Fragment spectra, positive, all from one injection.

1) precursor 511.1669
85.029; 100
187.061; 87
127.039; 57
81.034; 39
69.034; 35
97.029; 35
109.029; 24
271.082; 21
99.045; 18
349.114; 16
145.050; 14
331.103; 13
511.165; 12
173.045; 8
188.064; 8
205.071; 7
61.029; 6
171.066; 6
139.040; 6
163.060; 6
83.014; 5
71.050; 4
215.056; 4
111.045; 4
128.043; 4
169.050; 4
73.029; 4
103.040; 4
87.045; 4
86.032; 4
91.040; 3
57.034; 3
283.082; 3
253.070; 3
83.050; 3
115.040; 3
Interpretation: Composition C20H31O15+; not identified further. RT 58 s.
Peak assignments: 61.029 C2H5O2+ | 69.034 C4H5O+ | 71.050 C4H7O+ | 81.034 C5H5O+ | 83.014 C4H3O2+ | 85.029 C4H5O2+ | 97.029 C5H5O2+ | 99.045 C5H7O2+ | 109.029 C6H5O2+ | 111.045 C6H7O2+ | 127.039 C6H7O3+ | 139.040 C7H7O3+ | 145.050 C6H9O4+ | 163.060 C6H11O5+ | 169.050 C8H9O4+ | 171.066 C8H11O4+ | 173.045 C7H9O5+ | 187.061 C8H11O5+ | 205.071 C8H13O6+ | 215.056 C9H11O6+ | 271.082 C12H15O7+ | 331.103 C14H19O9+ | 349.114 C14H21O10+ | 511.165 C20H31O15+ precursor

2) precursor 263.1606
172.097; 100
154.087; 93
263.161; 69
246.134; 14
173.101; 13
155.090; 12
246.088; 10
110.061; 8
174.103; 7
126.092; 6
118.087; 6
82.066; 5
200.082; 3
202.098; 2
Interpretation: Likely formula C11H22N2O5 ([M+H]+, ion C11H23N2O5+). RT 64 s.
Peak assignments: 82.066 C5H8N+ | 110.061 C6H8NO+ | 118.087 C5H12NO2+ | 126.092 C7H12NO+ | 154.087 C8H12NO2+ | 172.097 C8H14NO3+ | 246.134 C11H20NO5+ | 263.161 C11H23N2O5+ precursor

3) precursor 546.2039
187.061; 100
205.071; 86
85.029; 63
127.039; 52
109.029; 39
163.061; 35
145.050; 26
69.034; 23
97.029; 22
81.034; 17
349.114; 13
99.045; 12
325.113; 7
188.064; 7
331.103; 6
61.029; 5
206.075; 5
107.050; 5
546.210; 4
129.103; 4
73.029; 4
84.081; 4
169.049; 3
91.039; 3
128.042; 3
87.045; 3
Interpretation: Likely formula C20H32O16 ([M+NH4]+, ion C20H36NO16+). RT 61 s.
Peak assignments: 61.029 C2H5O2+ | 69.034 C4H5O+ | 81.034 C5H5O+ | 85.029 C4H5O2+ | 97.029 C5H5O2+ | 99.045 C5H7O2+ | 107.050 C7H7O+ | 109.029 C6H5O2+ | 127.039 C6H7O3+ | 145.050 C6H9O4+ | 163.061 C6H11O5+ | 187.061 C8H11O5+ | 205.071 C8H13O6+ | 349.114 C14H21O10+ | 546.210 C20H36NO16+ precursor

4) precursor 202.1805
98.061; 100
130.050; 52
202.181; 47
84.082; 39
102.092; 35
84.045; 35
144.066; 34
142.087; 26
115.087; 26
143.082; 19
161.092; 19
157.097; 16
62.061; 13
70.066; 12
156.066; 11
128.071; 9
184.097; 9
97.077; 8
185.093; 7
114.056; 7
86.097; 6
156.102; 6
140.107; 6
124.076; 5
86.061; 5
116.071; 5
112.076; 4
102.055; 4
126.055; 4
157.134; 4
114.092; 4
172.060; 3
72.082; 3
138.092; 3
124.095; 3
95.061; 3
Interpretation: Composition C11H24NO2+; not identified further. RT 65 s.
Peak assignments: 62.061 C2H8NO+ | 70.066 C4H8N+ | 84.045 C4H6NO+ | 84.082 C5H10N+ | 86.061 C4H8NO+ | 86.097 C5H12N+ | 98.061 C5H8NO+ | 102.092 C5H12NO+ | 116.071 C5H10NO2+ | 140.107 C8H14NO+ | 202.181 C11H24NO2+ precursor

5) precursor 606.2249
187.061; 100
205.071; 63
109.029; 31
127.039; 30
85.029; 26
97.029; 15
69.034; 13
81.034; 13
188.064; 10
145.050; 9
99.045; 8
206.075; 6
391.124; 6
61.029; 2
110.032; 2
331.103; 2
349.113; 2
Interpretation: Likely formula C22H36O18 ([M+NH4]+, ion C22H40NO18+). RT 62 s.
Peak assignments: 69.034 C4H5O+ | 81.034 C5H5O+ | 85.029 C4H5O2+ | 97.029 C5H5O2+ | 99.045 C5H7O2+ | 109.029 C6H5O2+ | 127.039 C6H7O3+ | 145.050 C6H9O4+ | 187.061 C8H11O5+ | 205.071 C8H13O6+

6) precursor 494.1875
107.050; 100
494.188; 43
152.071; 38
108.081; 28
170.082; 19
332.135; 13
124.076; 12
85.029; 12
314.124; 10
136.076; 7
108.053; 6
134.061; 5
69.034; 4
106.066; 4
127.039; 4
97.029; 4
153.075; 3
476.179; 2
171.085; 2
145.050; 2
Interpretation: Composition C20H32NO13+; not identified further. RT 60 s.
Peak assignments: 69.034 C4H5O+ | 85.029 C4H5O2+ | 106.066 C7H8N+ | 107.050 C7H7O+ | 108.081 C7H10N+ | 124.076 C7H10NO+ | 127.039 C6H7O3+ | 134.061 C8H8NO+ | 136.076 C8H10NO+ | 152.071 C8H10NO2+ | 170.082 C8H12NO3+ | 314.124 C14H20NO7+ | 332.135 C14H22NO8+ | 494.188 C20H32NO13+ precursor

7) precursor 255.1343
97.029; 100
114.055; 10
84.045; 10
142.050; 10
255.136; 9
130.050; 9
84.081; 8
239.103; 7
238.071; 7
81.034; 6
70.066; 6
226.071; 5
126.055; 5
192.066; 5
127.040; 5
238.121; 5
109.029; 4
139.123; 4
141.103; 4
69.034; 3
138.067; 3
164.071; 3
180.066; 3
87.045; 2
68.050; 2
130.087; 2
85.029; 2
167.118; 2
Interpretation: Composition C12H19N2O4+; not identified further. RT 58 s.
Peak assignments: 70.066 C4H8N+ | 81.034 C5H5O+ | 84.045 C4H6NO+ | 84.081 C5H10N+ | 97.029 C5H5O2+ | 109.029 C6H5O2+ | 114.055 C5H8NO2+ | 126.055 C6H8NO2+ | 127.040 C6H7O3+ | 130.050 C5H8NO3+ | 139.123 C8H15N2+ | 142.050 C6H8NO3+ | 192.066 C10H10NO3+ | 239.103 C11H15N2O4+ | 255.136 C12H19N2O4+ precursor

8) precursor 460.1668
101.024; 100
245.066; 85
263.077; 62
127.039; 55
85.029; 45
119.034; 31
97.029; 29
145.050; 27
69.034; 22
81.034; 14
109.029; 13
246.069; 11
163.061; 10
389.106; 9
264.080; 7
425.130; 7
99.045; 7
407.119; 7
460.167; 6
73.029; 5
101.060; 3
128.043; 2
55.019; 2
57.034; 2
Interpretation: Likely formula C16H26O14 ([M+NH4]+, ion C16H30NO14+). RT 60 s.
Peak assignments: 69.034 C4H5O+ | 73.029 C3H5O2+ | 81.034 C5H5O+ | 85.029 C4H5O2+ | 97.029 C5H5O2+ | 99.045 C5H7O2+ | 101.024 C4H5O3+ | 109.029 C6H5O2+ | 119.034 C4H7O4+ | 127.039 C6H7O3+ | 145.050 C6H9O4+ | 163.061 C6H11O5+ | 245.066 C10H13O7+ | 263.077 C10H15O8+ | 425.130 C16H25O13+ | 460.167 C16H30NO14+ precursor
Structure candidates for C16H26O14 [M+NH4]+, most likely first: 0.10 O=C(O)CCC(=O)OCC1OC(OC2C(CO)OC(O)C(O)C2O)C(O)C(O)C1O | 0.05 O=C(O)CCC(=O)OCC1OC(OC2(CO)OC(CO)C(O)C2O)C(O)C(O)C1O | 0.85 not listed

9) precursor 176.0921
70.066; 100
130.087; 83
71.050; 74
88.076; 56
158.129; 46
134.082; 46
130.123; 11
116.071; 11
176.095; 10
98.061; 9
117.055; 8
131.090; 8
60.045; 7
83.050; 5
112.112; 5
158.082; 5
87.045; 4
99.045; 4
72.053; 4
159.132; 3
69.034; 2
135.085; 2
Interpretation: Likely formula C7H13NO4 ([M+H]+, ion C7H14NO4+). RT 64 s.
Peak assignments: 60.045 C2H6NO+ | 70.066 C4H8N+ | 71.050 C4H7O+ | 83.050 C5H7O+ | 87.045 C4H7O2+ | 88.076 C4H10NO+ | 98.061 C5H8NO+ | 99.045 C5H7O2+ | 116.071 C5H10NO2+ | 117.055 C5H9O3+ | 130.087 C6H12NO2+ | 134.082 C5H12NO3+ | 158.082 C7H12NO3+ | 176.095 C7H14NO4+ precursor
Structure candidates for C7H13NO4 [M+H]+, most likely first: 0.11 5-acetamido-2-hydroxypentanoic acid, CC(=O)NCCCC(O)C(=O)O | 0.07 2-acetamido-5-hydroxypentanoic acid, CC(=O)NC(CCCO)C(=O)O (in silico) | 0.82 not listed

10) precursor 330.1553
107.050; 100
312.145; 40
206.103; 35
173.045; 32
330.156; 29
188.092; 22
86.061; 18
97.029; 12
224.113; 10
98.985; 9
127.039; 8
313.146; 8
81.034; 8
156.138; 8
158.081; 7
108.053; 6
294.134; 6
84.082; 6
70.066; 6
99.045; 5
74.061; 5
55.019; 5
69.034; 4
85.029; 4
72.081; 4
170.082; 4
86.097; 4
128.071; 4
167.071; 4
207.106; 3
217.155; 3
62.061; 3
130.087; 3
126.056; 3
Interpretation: Composition C15H24NO7+; not identified further. RT 64 s.
Peak assignments: 55.019 C3H3O+ | 69.034 C4H5O+ | 70.066 C4H8N+ | 72.081 C4H10N+ | 74.061 C3H8NO+ | 81.034 C5H5O+ | 84.082 C5H10N+ | 85.029 C4H5O2+ | 86.061 C4H8NO+ | 86.097 C5H12N+ | 97.029 C5H5O2+ | 99.045 C5H7O2+ | 107.050 C7H7O+ | 127.039 C6H7O3+ | 156.138 C9H18NO+ | 158.081 C7H12NO3+ | 170.082 C8H12NO3+ | 173.045 C7H9O5+ | 188.092 C8H14NO4+ | 206.103 C8H16NO5+ | 224.113 C8H18NO6+ | 312.145 C15H22NO6+ | 330.156 C15H24NO7+ precursor

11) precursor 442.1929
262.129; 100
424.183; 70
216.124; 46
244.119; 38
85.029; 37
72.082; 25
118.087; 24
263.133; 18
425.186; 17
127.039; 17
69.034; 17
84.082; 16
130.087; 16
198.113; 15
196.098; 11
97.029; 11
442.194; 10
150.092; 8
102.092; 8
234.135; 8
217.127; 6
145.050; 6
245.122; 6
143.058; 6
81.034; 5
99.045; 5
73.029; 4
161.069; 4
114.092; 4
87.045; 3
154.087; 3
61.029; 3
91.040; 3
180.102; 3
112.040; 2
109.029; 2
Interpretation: Composition C17H32NO12+; not identified further. RT 57 s.
Peak assignments: 69.034 C4H5O+ | 72.082 C4H10N+ | 81.034 C5H5O+ | 84.082 C5H10N+ | 85.029 C4H5O2+ | 97.029 C5H5O2+ | 99.045 C5H7O2+ | 102.092 C5H12NO+ | 118.087 C5H12NO2+ | 127.039 C6H7O3+ | 130.087 C6H12NO2+ | 145.050 C6H9O4+ | 150.092 C9H12NO+ | 196.098 C10H14NO3+ | 198.113 C10H16NO3+ | 216.124 C10H18NO4+ | 234.135 C10H20NO5+ | 244.119 C11H18NO5+ | 262.129 C11H20NO6+ | 424.183 C17H30NO11+ | 442.194 C17H32NO12+ precursor

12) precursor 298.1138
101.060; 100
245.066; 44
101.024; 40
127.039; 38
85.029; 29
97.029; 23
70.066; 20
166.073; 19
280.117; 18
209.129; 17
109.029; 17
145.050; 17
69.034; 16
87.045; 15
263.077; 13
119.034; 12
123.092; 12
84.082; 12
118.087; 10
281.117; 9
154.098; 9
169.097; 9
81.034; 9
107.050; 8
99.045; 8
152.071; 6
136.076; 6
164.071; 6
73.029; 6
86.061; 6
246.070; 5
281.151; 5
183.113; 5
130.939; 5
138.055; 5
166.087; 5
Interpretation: Composition C10H20NO9+; not identified further. RT 61 s.
Peak assignments: 69.034 C4H5O+ | 73.029 C3H5O2+ | 81.034 C5H5O+ | 85.029 C4H5O2+ | 87.045 C4H7O2+ | 97.029 C5H5O2+ | 99.045 C5H7O2+ | 101.024 C4H5O3+ | 101.060 C5H9O2+ | 107.050 C7H7O+ | 109.029 C6H5O2+ | 119.034 C4H7O4+ | 127.039 C6H7O3+ | 145.050 C6H9O4+ | 152.071 C8H10NO2+ | 164.071 C9H10NO2+ | 166.073 C5H12NO5+ | 166.087 C9H12NO2+ | 245.066 C10H13O7+ | 263.077 C10H15O8+

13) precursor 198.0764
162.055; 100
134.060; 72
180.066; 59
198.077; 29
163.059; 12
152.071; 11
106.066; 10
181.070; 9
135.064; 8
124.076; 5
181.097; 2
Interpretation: Composition C9H12NO4+; not identified further. RT 62 s.
Peak assignments: 106.066 C7H8N+ | 124.076 C7H10NO+ | 134.060 C8H8NO+ | 152.071 C8H10NO2+ | 162.055 C9H8NO2+ | 180.066 C9H10NO3+ | 198.077 C9H12NO4+ precursor

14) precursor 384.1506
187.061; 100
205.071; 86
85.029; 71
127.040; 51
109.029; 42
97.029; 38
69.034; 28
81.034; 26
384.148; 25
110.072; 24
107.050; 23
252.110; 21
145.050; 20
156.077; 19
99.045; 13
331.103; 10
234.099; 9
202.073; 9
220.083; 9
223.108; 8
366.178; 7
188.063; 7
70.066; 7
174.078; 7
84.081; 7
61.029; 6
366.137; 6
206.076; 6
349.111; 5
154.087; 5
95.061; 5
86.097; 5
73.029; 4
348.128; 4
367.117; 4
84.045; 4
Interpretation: Composition C14H26NO11+; not identified further. RT 59 s.
Peak assignments: 61.029 C2H5O2+ | 69.034 C4H5O+ | 73.029 C3H5O2+ | 81.034 C5H5O+ | 85.029 C4H5O2+ | 97.029 C5H5O2+ | 99.045 C5H7O2+ | 107.050 C7H7O+ | 109.029 C6H5O2+ | 127.040 C6H7O3+ | 145.050 C6H9O4+ | 154.087 C8H12NO2+ | 174.078 C7H12NO4+ | 187.061 C8H11O5+ | 202.073 C8H12NO5+ | 205.071 C8H13O6+ | 220.083 C8H14NO6+ | 234.099 C9H16NO6+ | 252.110 C9H18NO7+ | 384.148 C14H26NO11+ precursor

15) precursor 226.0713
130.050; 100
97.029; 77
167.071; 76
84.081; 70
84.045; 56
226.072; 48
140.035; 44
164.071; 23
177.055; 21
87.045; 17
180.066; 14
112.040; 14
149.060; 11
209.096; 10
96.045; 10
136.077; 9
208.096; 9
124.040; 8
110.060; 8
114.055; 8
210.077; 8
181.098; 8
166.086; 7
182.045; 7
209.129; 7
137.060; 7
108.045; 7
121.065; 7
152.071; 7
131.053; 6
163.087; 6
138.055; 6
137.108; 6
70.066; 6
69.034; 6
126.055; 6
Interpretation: Likely formula C10H11NO5 ([M+H]+, ion C10H12NO5+). Class: Carboxylic acids and derivatives. RT 59 s.
Peak assignments: 69.034 C4H5O+ | 70.066 C4H8N+ | 84.045 C4H6NO+ | 87.045 C4H7O2+ | 96.045 C5H6NO+ | 97.029 C5H5O2+ | 108.045 C6H6NO+ | 110.060 C6H8NO+ | 112.040 C5H6NO2+ | 114.055 C5H8NO2+ | 121.065 C8H9O+ | 124.040 C6H6NO2+ | 126.055 C6H8NO2+ | 130.050 C5H8NO3+ | 136.077 C8H10NO+ | 137.060 C8H9O2+ | 138.055 C7H8NO2+ | 140.035 C6H6NO3+ | 149.060 C9H9O2+ | 152.071 C8H10NO2+ | 164.071 C9H10NO2+ | 167.071 C9H11O3+ | 180.066 C9H10NO3+ | 182.045 C8H8NO4+ | 226.072 C10H12NO5+ precursor

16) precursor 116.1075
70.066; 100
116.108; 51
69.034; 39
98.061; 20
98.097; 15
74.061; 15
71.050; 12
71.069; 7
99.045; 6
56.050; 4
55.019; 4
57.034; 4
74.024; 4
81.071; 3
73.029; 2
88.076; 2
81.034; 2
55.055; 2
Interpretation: Composition C6H14NO+; not identified further. RT 60 s.
Peak assignments: 56.050 C3H6N+ | 70.066 C4H8N+ | 71.050 C4H7O+ | 74.061 C3H8NO+ | 98.097 C6H12N+ | 116.108 C6H14NO+ precursor

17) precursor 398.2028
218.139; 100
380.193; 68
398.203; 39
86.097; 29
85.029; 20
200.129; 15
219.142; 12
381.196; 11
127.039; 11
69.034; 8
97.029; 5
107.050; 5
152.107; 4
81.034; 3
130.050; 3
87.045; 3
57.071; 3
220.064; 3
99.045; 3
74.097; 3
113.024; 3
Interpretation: Likely formula C16H31NO10 ([M+H]+, ion C16H32NO10+). Class: Organooxygen compounds. RT 62 s.
Peak assignments: 69.034 C4H5O+ | 85.029 C4H5O2+ | 86.097 C5H12N+ | 97.029 C5H5O2+ | 107.050 C7H7O+ | 127.039 C6H7O3+ | 152.107 C9H14NO+ | 200.129 C10H18NO3+ | 218.139 C10H20NO4+ | 380.193 C16H30NO9+ | 398.203 C16H32NO10+ precursor

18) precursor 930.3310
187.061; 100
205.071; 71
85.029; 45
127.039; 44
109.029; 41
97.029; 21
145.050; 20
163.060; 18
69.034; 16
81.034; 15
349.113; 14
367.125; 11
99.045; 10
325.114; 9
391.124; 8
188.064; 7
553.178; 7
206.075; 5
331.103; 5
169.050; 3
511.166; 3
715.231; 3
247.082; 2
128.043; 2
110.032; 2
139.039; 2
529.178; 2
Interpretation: Likely formula C34H56O28 ([M+NH4]+, ion C34H60NO28+). Class: Organooxygen compounds. RT 63 s.
Peak assignments: 69.034 C4H5O+ | 81.034 C5H5O+ | 85.029 C4H5O2+ | 97.029 C5H5O2+ | 99.045 C5H7O2+ | 109.029 C6H5O2+ | 127.039 C6H7O3+ | 145.050 C6H9O4+ | 163.060 C6H11O5+ | 187.061 C8H11O5+ | 205.071 C8H13O6+ | 325.114 C12H21O10+ | 331.103 C14H19O9+ | 367.125 C14H23O11+ | 553.178 C22H33O16+

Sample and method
Organism: Cyrtopodium glutiniferum
Mass spectrometer: Q Exactive Plus
Preparation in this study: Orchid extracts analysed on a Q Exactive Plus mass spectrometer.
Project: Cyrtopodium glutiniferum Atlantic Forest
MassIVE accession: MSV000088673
